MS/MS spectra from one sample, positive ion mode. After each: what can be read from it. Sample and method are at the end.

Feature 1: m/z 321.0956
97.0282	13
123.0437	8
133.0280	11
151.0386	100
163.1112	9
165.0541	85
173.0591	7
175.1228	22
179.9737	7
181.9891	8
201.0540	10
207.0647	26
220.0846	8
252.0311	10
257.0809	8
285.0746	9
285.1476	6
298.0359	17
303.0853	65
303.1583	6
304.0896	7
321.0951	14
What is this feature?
Ion C16H17O7+, likely [M+H]+ of C16H16O7; structure open. RT = 170 s.
Fragment ions: 321.0951 precursor; 303.0853 C16H15O6+; 285.0746 C16H13O5+; 257.0809 C15H13O4+; 207.0647 C11H11O4+; 201.0540 C12H9O3+; 173.0591 C11H9O2+; 165.0541 C9H9O3+; 151.0386 C8H7O3+; 133.0280 C8H5O2+; 123.0437 C7H7O2+; 97.0282 C5H5O2+

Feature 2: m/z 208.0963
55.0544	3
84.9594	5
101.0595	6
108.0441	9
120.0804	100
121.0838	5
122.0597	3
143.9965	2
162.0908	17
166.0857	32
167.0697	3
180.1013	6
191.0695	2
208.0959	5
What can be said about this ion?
C11H13NO3, seen as [M+H]+. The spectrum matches N-acetylphenylalanine, CC(=O)NC(Cc1ccccc1)C(=O)O (MSI level 2). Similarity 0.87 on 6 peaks. RT = 173 s.
Fragment ions: 208.0959 precursor; 166.0857 C9H12NO2+; 162.0908 C10H12NO+; 120.0804 C8H10N+ phenylalanine immonium

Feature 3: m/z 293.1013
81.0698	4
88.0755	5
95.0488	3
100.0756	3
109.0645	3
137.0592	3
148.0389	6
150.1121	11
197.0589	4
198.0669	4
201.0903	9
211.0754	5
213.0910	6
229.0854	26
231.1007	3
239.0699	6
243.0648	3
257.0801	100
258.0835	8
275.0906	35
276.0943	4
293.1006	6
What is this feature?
Tentative: Altenuene (C15H16O6, [M+H]+), COc1cc(O)c2c(c1)C1=CC(O)C(O)CC1(C)OC2=O, or a close isomer. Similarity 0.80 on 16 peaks. RT = 174 s.
Fragment ions: 293.1006 precursor; 275.0906 C15H15O5+; 257.0801 C15H13O4+; 239.0699 C15H11O3+; 231.1007 C14H15O3+; 229.0854 C14H13O3+; 213.0910 C14H13O2+; 211.0754 C14H11O2+; 201.0903 C13H13O2+; 197.0589 C13H9O2+

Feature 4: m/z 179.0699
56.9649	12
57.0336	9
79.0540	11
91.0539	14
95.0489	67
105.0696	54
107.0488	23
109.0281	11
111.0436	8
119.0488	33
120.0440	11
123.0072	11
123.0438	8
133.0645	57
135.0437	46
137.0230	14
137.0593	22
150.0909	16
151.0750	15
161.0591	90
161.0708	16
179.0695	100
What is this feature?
Ion C10H11O3+, likely [M+H]+ of C10H10O3; structure open. RT = 176 s.
Fragment ions: 179.0695 precursor; 161.0591 C10H9O2+; 151.0750 C9H11O2+; 137.0593 C8H9O2+; 137.0230 C7H5O3+; 135.0437 C8H7O2+; 133.0645 C9H9O+; 123.0438 C7H7O2+; 119.0488 C8H7O+; 111.0436 C6H7O2+; 109.0281 C6H5O2+; 107.0488 C7H7O+; 105.0696 C8H9+; 95.0489 C6H7O+; 91.0539 C7H7+; 79.0540 C6H7+; 57.0336 C3H5O+

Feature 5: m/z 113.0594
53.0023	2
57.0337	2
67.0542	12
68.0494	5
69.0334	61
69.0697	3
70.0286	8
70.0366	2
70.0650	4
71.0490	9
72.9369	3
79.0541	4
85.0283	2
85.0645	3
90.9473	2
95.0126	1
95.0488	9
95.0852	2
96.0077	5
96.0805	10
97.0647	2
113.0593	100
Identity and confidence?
Ion formula C6H9O2+; adduct and structure open. RT = 178 s.
Fragment ions: 113.0593 precursor; 95.0488 C6H7O+; 85.0645 C5H9O+; 71.0490 C4H7O+; 69.0697 C5H9+; 69.0334 C4H5O+; 67.0542 C5H7+
Ranked candidates for C6H10O3 [M+H-H2O]+: (Hydroxyethyl)methacrylate, C=C(C)C(=O)OCCO, p=0.14; other, p=0.86

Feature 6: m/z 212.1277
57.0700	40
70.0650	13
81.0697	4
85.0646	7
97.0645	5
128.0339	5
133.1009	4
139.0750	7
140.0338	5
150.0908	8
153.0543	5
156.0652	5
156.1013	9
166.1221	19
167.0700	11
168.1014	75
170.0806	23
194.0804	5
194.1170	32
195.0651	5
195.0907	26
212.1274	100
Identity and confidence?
Ion formula C11H18NO3+; adduct and structure open. RT = 180 s.
Fragment ions: 212.1274 precursor; 194.1170 C11H16NO2+; 170.0806 C8H12NO3+; 168.1014 C9H14NO2+; 167.0700 C9H11O3+; 166.1221 C10H16NO+; 156.1013 C8H14NO2+; 156.0652 C7H10NO3+; 153.0543 C8H9O3+; 150.0908 C9H12NO+; 140.0338 C6H6NO3+; 139.0750 C8H11O2+; 133.1009 C10H13+; 128.0339 C5H6NO3+; 97.0645 C6H9O+; 85.0646 C5H9O+; 81.0697 C6H9+; 70.0650 C4H8N+; 57.0700 C4H9+

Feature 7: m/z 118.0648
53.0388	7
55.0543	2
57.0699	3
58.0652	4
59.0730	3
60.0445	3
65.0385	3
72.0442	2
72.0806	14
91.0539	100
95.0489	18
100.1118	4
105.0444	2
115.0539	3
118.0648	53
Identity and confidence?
Ion formula C8H8N+; adduct and structure open. RT = 182 s.
Fragment ions: 118.0648 precursor; 91.0539 C7H7+; 53.0388 C4H5+

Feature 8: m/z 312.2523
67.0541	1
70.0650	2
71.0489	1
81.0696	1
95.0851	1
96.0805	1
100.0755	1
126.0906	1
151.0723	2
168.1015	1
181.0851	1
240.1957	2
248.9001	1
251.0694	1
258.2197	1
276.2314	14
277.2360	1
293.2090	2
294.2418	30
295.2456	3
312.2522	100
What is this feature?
Ion C18H34NO3+, likely [M+H]+ of C18H33NO3; structure open. RT = 182 s.
Fragment ions: 312.2522 precursor; 294.2418 C18H32NO2+; 276.2314 C18H30NO+; 240.1957 C14H26NO2+; 168.1015 C9H14NO2+; 100.0755 C5H10NO+; 70.0650 C4H8N+

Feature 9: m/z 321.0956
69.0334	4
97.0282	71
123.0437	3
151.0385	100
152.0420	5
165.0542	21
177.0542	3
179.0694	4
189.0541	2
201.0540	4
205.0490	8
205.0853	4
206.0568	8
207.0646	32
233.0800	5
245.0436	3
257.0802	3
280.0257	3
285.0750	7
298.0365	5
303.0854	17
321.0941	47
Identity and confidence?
Ion formula C16H17O7+; adduct and structure open. RT = 187 s.
Fragment ions: 321.0941 precursor; 303.0854 C16H15O6+; 285.0750 C16H13O5+; 233.0800 C13H13O4+; 207.0646 C11H11O4+; 205.0490 C11H9O4+; 165.0542 C9H9O3+; 151.0385 C8H7O3+; 97.0282 C5H5O2+

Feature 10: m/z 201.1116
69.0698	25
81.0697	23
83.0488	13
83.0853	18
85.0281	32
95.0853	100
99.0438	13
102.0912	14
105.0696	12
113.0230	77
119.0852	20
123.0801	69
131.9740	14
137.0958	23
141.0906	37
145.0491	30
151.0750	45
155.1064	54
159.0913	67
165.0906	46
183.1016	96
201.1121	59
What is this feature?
Level 4: C10H17O4+. RT = 189 s.
Fragment ions: 201.1121 precursor; 183.1016 C10H15O3+; 165.0906 C10H13O2+; 155.1064 C9H15O2+; 151.0750 C9H11O2+; 145.0491 C6H9O4+; 141.0906 C8H13O2+; 137.0958 C9H13O+; 123.0801 C8H11O+; 119.0852 C9H11+; 113.0230 C5H5O3+; 105.0696 C8H9+; 99.0438 C5H7O2+; 95.0853 C7H11+; 85.0281 C4H5O2+; 83.0853 C6H11+; 83.0488 C5H7O+; 81.0697 C6H9+; 69.0698 C5H9+

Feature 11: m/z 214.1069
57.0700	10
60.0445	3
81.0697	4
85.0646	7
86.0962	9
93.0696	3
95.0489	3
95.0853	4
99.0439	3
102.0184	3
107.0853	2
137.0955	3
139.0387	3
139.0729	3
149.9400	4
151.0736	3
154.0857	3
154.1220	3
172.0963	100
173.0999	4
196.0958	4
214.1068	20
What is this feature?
Ion formula C10H16NO4+; adduct and structure open. RT = 192 s.
Fragment ions: 214.1068 precursor; 172.0963 C8H14NO3+; 95.0853 C7H11+; 86.0962 C5H12N+; 85.0646 C5H9O+; 57.0700 C4H9+

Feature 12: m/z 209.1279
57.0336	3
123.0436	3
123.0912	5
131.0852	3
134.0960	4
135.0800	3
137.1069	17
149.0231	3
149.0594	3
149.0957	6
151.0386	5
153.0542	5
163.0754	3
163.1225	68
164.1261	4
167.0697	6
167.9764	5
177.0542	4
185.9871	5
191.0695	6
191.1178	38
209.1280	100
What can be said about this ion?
Ion formula C11H17N2O2+; adduct and structure open. RT = 194 s.
Fragment ions: 209.1280 precursor; 191.1178 C11H15N2O+; 163.1225 C10H15N2+; 163.0754 C10H11O2+; 149.0957 C10H13O+; 149.0594 C9H9O2+; 137.1069 C8H13N2+; 135.0800 C9H11O+; 134.0960 C9H12N+; 131.0852 C10H11+; 123.0912 C7H11N2+; 123.0436 C7H7O2+; 57.0336 C3H5O+

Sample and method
Sample origin: Alternaria
Instrument: Q Exactive
Material: fungal culture extract
Time: 3 weeks
Method: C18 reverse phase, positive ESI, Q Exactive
Extract: ethyl acetate
Study: Chemical and Genetic Fungal Diversity
